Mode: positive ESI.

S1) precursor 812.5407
339.289 (Intensität 5) (C21H39O3+)
385.273 (Intensität 7)
623.502 (Intensität 84)
625.521 (Intensität 61)
626.516 (Intensität 2)
627.528 (Intensität 12)
669.489 (Intensität 78) (C38H70O7P+)
671.493 (Intensität 19)
701.564 (Intensität 2)
741.445 (Intensität 2)
754.550 (Intensität 3)
795.520 (Intensität 12) (C44H76O10P+ (NH3 lost))
800.516 (Intensität 19)
810.515 (Intensität 100)
Result: PG 38:6, C44H75O10P, [M+NH4]+; phosphatidylglycerol (or its isomer BMP) by its class-specific fragments. It comes off at 322 s.

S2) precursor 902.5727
184.074 (Intensität 3)
339.289 (Intensität 4) (C21H39O3+)
623.505 (Intensität 6)
625.517 (Intensität 100)
810.514 (Intensität 4)
812.524 (Intensität 4)
828.554 (Intensität 21)
885.549 (Intensität 21) (C47H82O13P+ (NH3 lost))
902.573 (Intensität 24) (C47H85NO13P+ precursor)
Result: Lipid: PI 38:5 (C47H81O13P, [M+NH4]+). It comes off at 322 s.

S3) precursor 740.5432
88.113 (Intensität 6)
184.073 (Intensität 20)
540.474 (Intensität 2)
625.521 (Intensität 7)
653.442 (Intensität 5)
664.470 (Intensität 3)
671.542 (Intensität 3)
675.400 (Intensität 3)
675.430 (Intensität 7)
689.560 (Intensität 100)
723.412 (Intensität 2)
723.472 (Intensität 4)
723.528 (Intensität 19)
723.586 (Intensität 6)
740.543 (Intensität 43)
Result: Unassigned. It comes off at 324 s.

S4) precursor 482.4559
165.088 (Intensität 7)
203.131 (Intensität 7)
252.268 (Intensität 11) (C17H34N+)
264.268 (Intensität 80) (C18H34N+)
282.280 (Intensität 11) (C18H36NO+)
301.144 (Intensität 100)
337.228 (Intensität 7)
354.371 (Intensität 5)
395.261 (Intensität 9)
395.282 (Intensität 7)
412.378 (Intensität 18) (C25H50NO3+ (C5H10 lost))
429.376 (Intensität 38)
446.442 (Intensität 10)
447.347 (Intensität 14)
447.371 (Intensität 8)
450.344 (Intensität 10)
464.444 (Intensität 92)
465.436 (Intensität 7)
Result: [M+H]+ of Cer 18:1;O2/12:0, C30H59NO3 (rule-based lipid annotation). It comes off at 328 s.

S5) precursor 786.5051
385.275 (Intensität 3)
575.501 (Intensität 5)
599.506 (Intensität 2)
601.520 (Intensität 22) (C39H69O4+)
645.488 (Intensität 79)
721.585 (Intensität 2)
730.539 (Intensität 27)
786.511 (Intensität 100) (C45H73NO8P+ precursor)
Result: [M+H]+ of PE 40:9, C45H72NO8P (rule-based lipid annotation). It comes off at 329 s.

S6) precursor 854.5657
184.073 (Intensität 47) (C5H15NO4P+)
299.060 (Intensität 3)
355.071 (Intensität 5)
359.026 (Intensität 2)
371.100 (Intensität 6)
414.271 (Intensität 2)
429.089 (Intensität 2)
445.119 (Intensität 3) (C26H22O5P+)
503.105 (Intensität 2)
577.511 (Intensität 1)
635.503 (Intensität 2)
692.385 (Intensität 1)
692.518 (Intensität 57) (C44H71NO3P+)
741.175 (Intensität 2)
776.241 (Intensität 7)
776.534 (Intensität 8) (C45H77O8P+•)
776.608 (Intensität 2)
854.573 (Intensität 100) (C50H81NO8P+ precursor)
Result: Lipid: PC 42:10 (C50H80NO8P, [M+H]+). It comes off at 330 s.

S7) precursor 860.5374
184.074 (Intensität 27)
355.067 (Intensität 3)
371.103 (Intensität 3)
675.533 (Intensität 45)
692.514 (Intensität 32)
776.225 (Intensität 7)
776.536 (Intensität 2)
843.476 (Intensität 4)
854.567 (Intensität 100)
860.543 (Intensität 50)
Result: PS 42:8, C48H78NO10P, [M+H]+; phosphatidylserine by its class-specific fragments. It comes off at 330 s.

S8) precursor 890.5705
184.073 (Intensität 2)
327.289 (Intensität 6) (C20H39O3+)
613.518 (Intensität 100) (C40H69O4+)
626.523 (Intensität 2)
701.543 (Intensität 9)
873.547 (Intensität 22) (C46H82O13P+ (NH3 lost))
878.568 (Intensität 5)
879.570 (Intensität 7)
880.575 (Intensität 6)
881.578 (Intensität 24)
886.556 (Intensität 8)
890.574 (Intensität 22) (C46H85NO13P+ precursor)
Result: [M+NH4]+ of PI 37:4, C46H81O13P (rule-based lipid annotation). It comes off at 331 s.

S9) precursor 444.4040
57.072 (Intensität 8)
59.065 (Intensität 3)
71.088 (Intensität 7)
81.073 (Intensität 3)
121.104 (Intensität 13)
139.113 (Intensität 33) (C9H15O+)
149.109 (Intensität 6)
185.117 (Intensität 36) (C10H17O3+)
203.128 (Intensität 100) (C10H19O4+)
315.255 (Intensität 39) (C18H35O4+)
427.378 (Intensität 51) (C26H51O4+ (NH3 lost))
Result: Composition C26H54NO4+; not identified further. Likely class: Fatty Acyls. It comes off at 338 s.

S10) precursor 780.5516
184.074 (Intensität 27) (C5H15NO4P+)
717.594 (Intensität 1)
750.564 (Intensität 1)
756.556 (Intensität 22)
778.061 (Intensität 1)
780.554 (Intensität 100) (C44H79NO8P+ precursor)
Result: [M+H]+ of PC 36:5, C44H78NO8P (rule-based lipid annotation). It comes off at 339 s.

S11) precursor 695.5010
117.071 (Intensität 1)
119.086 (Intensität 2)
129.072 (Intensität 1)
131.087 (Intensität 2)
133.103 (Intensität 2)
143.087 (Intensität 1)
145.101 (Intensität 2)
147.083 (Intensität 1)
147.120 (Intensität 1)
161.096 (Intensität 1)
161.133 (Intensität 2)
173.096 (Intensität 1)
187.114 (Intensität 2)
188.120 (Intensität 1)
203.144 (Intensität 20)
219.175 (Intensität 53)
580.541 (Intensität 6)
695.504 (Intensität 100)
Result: No annotation. It comes off at 340 s.

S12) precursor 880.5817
184.074 (Intensität 18) (C5H15NO4P+)
577.521 (Intensität 1)
695.503 (Intensität 3)
840.526 (Intensität 1)
852.548 (Intensität 2)
854.573 (Intensität 20) (C50H81NO8P+ (C2H2 lost))
877.774 (Intensität 1)
880.584 (Intensität 100) (C52H83NO8P+ precursor)
Result: PC 44:11, C52H82NO8P, [M+H]+; phosphatidylcholine by its class-specific fragments. It comes off at 342 s.

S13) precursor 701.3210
119.085 (Intensität 5)
119.090 (Intensität 4) (C6H15S+)
184.074 (Intensität 100)
632.569 (Intensität 6)
Result: C39H44F3N6OS+ fits the precursor and fragments; [M+H]+ of C39H43F3N6OS. Structure not assigned. It comes off at 345 s.

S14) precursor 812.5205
385.273 (Intensität 6)
597.488 (Intensität 9)
627.532 (Intensität 14)
671.502 (Intensität 78)
738.524 (Intensität 13) (C45H73NO5P+ (C2H2O3 lost))
812.522 (Intensität 100) (C47H75NO8P+ precursor)
Result: PE 42:10, C47H74NO8P, [M+H]+; phosphatidylethanolamine by its class-specific fragments. It comes off at 349 s.

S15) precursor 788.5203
184.073 (Intensität 3)
603.534 (Intensität 10) (C39H71O4+)
647.501 (Intensität 100)
782.570 (Intensität 9)
788.521 (Intensität 84) (C45H75NO8P+ precursor)
Result: Fragments are those of a phosphatidylethanolamine. Mass fits PE 40:8, C45H74NO8P, as [M+H]+. It comes off at 352 s.

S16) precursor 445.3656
111.116 (Intensität 6) (C8H15+)
121.102 (Intensität 7) (C9H13+)
123.118 (Intensität 7) (C9H15+)
137.058 (Intensität 8)
139.076 (Intensität 45) (C8H11O2+)
151.074 (Intensität 5)
163.148 (Intensität 6) (C12H19+)
165.093 (Intensität 7)
193.086 (Intensität 9) (C11H13O3+)
203.127 (Intensität 12)
289.291 (Intensität 8) (C21H37+)
307.291 (Intensität 6)
307.305 (Intensität 9)
316.259 (Intensität 8)
403.355 (Intensität 7)
417.375 (Intensität 5) (C28H49O2+ (CO lost))
428.386 (Intensität 8)
445.367 (Intensität 100) (C29H49O3+ precursor)
Result: Composition C29H49O3+; not identified further. It comes off at 353 s.

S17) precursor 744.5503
125.001 (Intensität 2)
184.074 (Intensität 100) (C5H15NO4P+)
711.579 (Intensität 3)
729.590 (Intensität 53)
744.554 (Intensität 39) (C41H79NO8P+ precursor)
Result: Composition C41H79NO8P+; not identified further. Likely class: Glycerophospholipids. It comes off at 354 s.

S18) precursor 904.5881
184.074 (Intensität 5)
341.306 (Intensität 5) (C21H41O3+)
627.535 (Intensität 100) (C41H71O4+)
856.586 (Intensität 28)
887.566 (Intensität 20) (C47H84O13P+ (NH3 lost))
904.592 (Intensität 22) (C47H87NO13P+ precursor)
Result: Level 3: PI 38:4 | C47H83O13P | [M+NH4]+. It comes off at 355 s.

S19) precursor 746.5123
125.001 (Intensität 4)
184.074 (Intensität 100) (C5H15NO4P+)
385.276 (Intensität 2)
732.552 (Intensität 54)
746.512 (Intensität 14) (C43H73NO7P+ precursor)
Result: Formula only (level 4): ion C43H73NO7P+; adduct uncertain. It comes off at 356 s.

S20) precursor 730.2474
184.074 (Intensität 100) (C5H15NO4P+)
185.076 (Intensität 15)
369.352 (Intensität 30) (C27H45+)
413.268 (Intensität 22)
712.579 (Intensität 2)
Result: Formula only (level 4): ion C29H49NO16PS+; adduct uncertain. It comes off at 358 s.

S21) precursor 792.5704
184.074 (Intensität 12)
185.078 (Intensität 2)
313.274 (Intensität 3)
369.352 (Intensität 3)
597.487 (Intensität 21)
603.534 (Intensität 100) (C39H71O4+)
730.595 (Intensität 80)
733.547 (Intensität 3)
734.559 (Intensität 24)
738.505 (Intensität 23)
775.540 (Intensität 15)
792.580 (Intensität 24) (C42H83NO10P+ precursor)
Result: PG 36:2, C42H79O10P, [M+NH4]+; phosphatidylglycerol (or its isomer BMP) by its class-specific fragments. It comes off at 358 s.

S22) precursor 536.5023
250.254 (Intensität 6) (C17H32N+)
262.253 (Intensität 71) (C18H32N+)
280.264 (Intensität 10) (C18H34NO+)
488.482 (Intensität 3)
500.483 (Intensität 9) (C34H62NO+ (2 H2O lost))
518.494 (Intensität 100) (C34H64NO2+ (H2O lost))
536.505 (Intensität 18) (C34H66NO3+ precursor)
Result: Composition C34H66NO3+; not identified further. Likely class: Sphingolipids. It comes off at 376 s.

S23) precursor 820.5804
184.074 (Intensität 18) (C5H15NO4P+)
361.273 (Intensität 1) (C23H37O3+)
385.274 (Intensität 1)
649.520 (Intensität 13)
796.563 (Intensität 5)
817.964 (Intensität 1)
820.583 (Intensität 100) (C47H83NO8P+ precursor)
Result: Composition C47H83NO8P+; not identified further. It comes off at 377 s.

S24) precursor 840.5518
655.565 (Intensität 18) (C43H75O4+)
699.533 (Intensität 100)
782.569 (Intensität 5)
820.586 (Intensität 10)
840.554 (Intensität 95) (C49H79NO8P+ precursor)
Result: Fragments are those of a phosphatidylethanolamine. Mass fits PE 44:10, C49H78NO8P, as [M+H]+. It comes off at 377 s.

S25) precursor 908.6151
184.074 (Intensität 14) (C5H15NO4P+)
629.550 (Intensität 5) (C41H73O4+)
631.559 (Intensität 1)
723.529 (Intensität 4)
725.550 (Intensität 1)
808.587 (Intensität 15)
850.595 (Intensität 1)
866.637 (Intensität 4)
889.577 (Intensität 1)
906.599 (Intensität 9)
908.616 (Intensität 100) (C54H87NO8P+ precursor)
Result: [M+H]+ of PC 46:11, C54H86NO8P (rule-based lipid annotation). It comes off at 378 s.

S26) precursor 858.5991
184.074 (Intensität 16) (C5H15NO4P+)
656.573 (Intensität 1) (C39H79NO4P+)
657.574 (Intensität 4)
701.542 (Intensität 1)
717.541 (Intensität 1)
784.587 (Intensität 14)
842.595 (Intensität 5)
855.864 (Intensität 1)
858.599 (Intensität 100) (C50H85NO8P+ precursor)
Result: Level 3: PC 42:8 | C50H84NO8P | [M+H]+. It comes off at 380 s.

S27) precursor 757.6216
184.073 (Intensität 34) (C5H15NO4P+)
609.526 (Intensität 12)
610.530 (Intensität 2)
611.532 (Intensität 17)
739.613 (Intensität 1)
750.543 (Intensität 6)
752.550 (Intensität 19)
757.621 (Intensität 100) (C43H86N2O6P+ precursor)
Result: Lipid: SM 38:2;O2 (C43H85N2O6P, [M+H]+). It comes off at 394 s.

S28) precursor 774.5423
292.300 (Intensität 1)
305.283 (Intensität 1)
385.274 (Intensität 53)
390.277 (Intensität 28) (C20H41NO4P+)
508.283 (Intensität 4) (C27H43NO6P+)
627.532 (Intensität 3)
633.524 (Intensität 17)
756.532 (Intensität 2) (C45H75NO6P+ (H2O lost))
763.596 (Intensität 4)
768.567 (Intensität 4)
774.542 (Intensität 100) (C45H77NO7P+ precursor)
Result: Composition C45H77NO7P+; not identified further. Likely class: Glycerophospholipids. It comes off at 395 s.

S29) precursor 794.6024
184.073 (Intensität 36) (C5H15NO4P+)
185.077 (Intensität 1)
577.525 (Intensität 2)
599.495 (Intensität 5)
630.544 (Intensität 4)
653.543 (Intensität 10)
723.496 (Intensität 6)
757.621 (Intensität 5)
758.623 (Intensität 54)
760.582 (Intensität 42) (C46H81O6P+•)
761.587 (Intensität 8)
771.597 (Intensität 15)
782.565 (Intensität 48)
783.569 (Intensität 10)
794.607 (Intensität 100) (C46H85NO7P+ precursor)
Result: ether phosphatidylcholine; PC O-38:5; C46H84NO7P; [M+H]+. It comes off at 397 s.

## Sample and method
Species: Mus musculus
Run details: method: QTOF positive mode; sex: male; time: 1 year old; material: retinal tissue
Title: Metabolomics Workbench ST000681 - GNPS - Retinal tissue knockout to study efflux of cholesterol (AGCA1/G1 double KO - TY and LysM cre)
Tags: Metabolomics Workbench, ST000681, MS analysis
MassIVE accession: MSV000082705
